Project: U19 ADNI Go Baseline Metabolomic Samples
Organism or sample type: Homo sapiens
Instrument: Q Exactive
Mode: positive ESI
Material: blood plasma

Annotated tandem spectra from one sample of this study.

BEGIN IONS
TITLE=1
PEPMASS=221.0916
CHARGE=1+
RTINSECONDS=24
175.086 100 C10H11N2O+ (CH2O2 lost)
164.920 76
145.049 68
158.060 58 C10H8NO+ (CH5NO2 lost)
157.076 50 C10H9N2+ (CH2O2 + H2O lost)
130.065 33 C9H8N+ (C2H5NO3 lost)
203.081 26 C11H11N2O2+ (H2O lost)
90.977 21
85.029 19 C4H5O2+
58.066 18 C3H8N+
END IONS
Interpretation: Ion C11H13N2O3+, likely [M+H]+ of C11H12N2O3; structure open.
Ranked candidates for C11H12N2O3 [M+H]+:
- 0.27 Oxindolylalanine, NC(CC1C(=O)Nc2ccccc21)C(=O)O
- 0.06 2-amino-3-(3-hydroxyindol-3-yl)propanoic acid, NC(CC1(O)C=Nc2ccccc21)C(=O)O
- 0.05 O=CC1CC2(O)c3ccccc3NC2(O)N1
- 0.04 O=C(O)C1CC2(O)c3ccccc3NC2N1
- 0.58 not listed

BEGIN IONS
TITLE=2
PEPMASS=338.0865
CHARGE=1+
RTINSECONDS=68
162.055 100 C9H8NO2+
121.028 13 C7H5O2+
120.044 11 C7H6NO+
163.058 9
166.086 6 C9H12NO2+
255.201 5
135.003 5
80.948 4
258.860 4
100.913 4
END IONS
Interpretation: Composition C15H16NO8+; not identified further.

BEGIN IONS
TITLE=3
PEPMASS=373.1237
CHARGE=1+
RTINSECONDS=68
180.065 100 C9H10NO3+
162.055 15 C9H8NO2+
94.066 12 C6H8N+
181.069 9
90.977 9
136.076 6 C8H10NO+
80.948 3
120.044 3
121.029 2
193.857 2
END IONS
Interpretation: Ion C15H21N2O9+, likely [M+NH4]+ of C15H17NO9; structure open. Class: Organooxygen compounds.
Ranked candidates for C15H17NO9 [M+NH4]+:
- 0.20 CC(=O)Nc1ccc(C(=O)OC2OC(C(=O)O)C(O)C(O)C2O)cc1 (in silico)
- 0.80 not listed

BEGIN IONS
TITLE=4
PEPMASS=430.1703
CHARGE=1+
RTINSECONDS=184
191.106 100 C12H15O2+
219.101 78 C13H15O3+
90.977 26
254.138 19 C13H20NO4+
192.110 15
226.951 15
141.018 14 C6H5O4+
158.964 13
163.075 13 C10H11O2+
220.105 12
END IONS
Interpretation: Ion C19H28NO10+, likely [M+NH4]+ of C19H24O10; structure open.
Ranked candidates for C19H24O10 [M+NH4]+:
- 0.14 CC(Cc1ccc(C(C)C(=O)OC2OC(C(=O)O)C(O)C(O)C2O)cc1)C(=O)O
- 0.04 CC(Cc1ccc(C(C)C(=O)O)cc1)C(=O)OC1OC(C(=O)O)C(O)C(O)C1O (in silico)
- 0.82 not listed

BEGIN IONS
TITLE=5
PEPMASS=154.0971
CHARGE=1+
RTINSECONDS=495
112.087 100 C5H10N3+ (C2H2O lost)
110.071 64 C5H8N3+ (C2H4O lost)
114.103 64
109.076 62 C6H9N2+ (CH3NO lost)
111.092 42 C6H11N2+ (HNCO lost)
89.002 41
154.097 38 C7H12N3O+ (precursor)
136.087 29 C7H10N3+ (H2O lost)
72.081 28 C4H10N+ (C3H2N2O lost)
98.008 24
END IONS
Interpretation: Composition C7H12N3O+; not identified further.
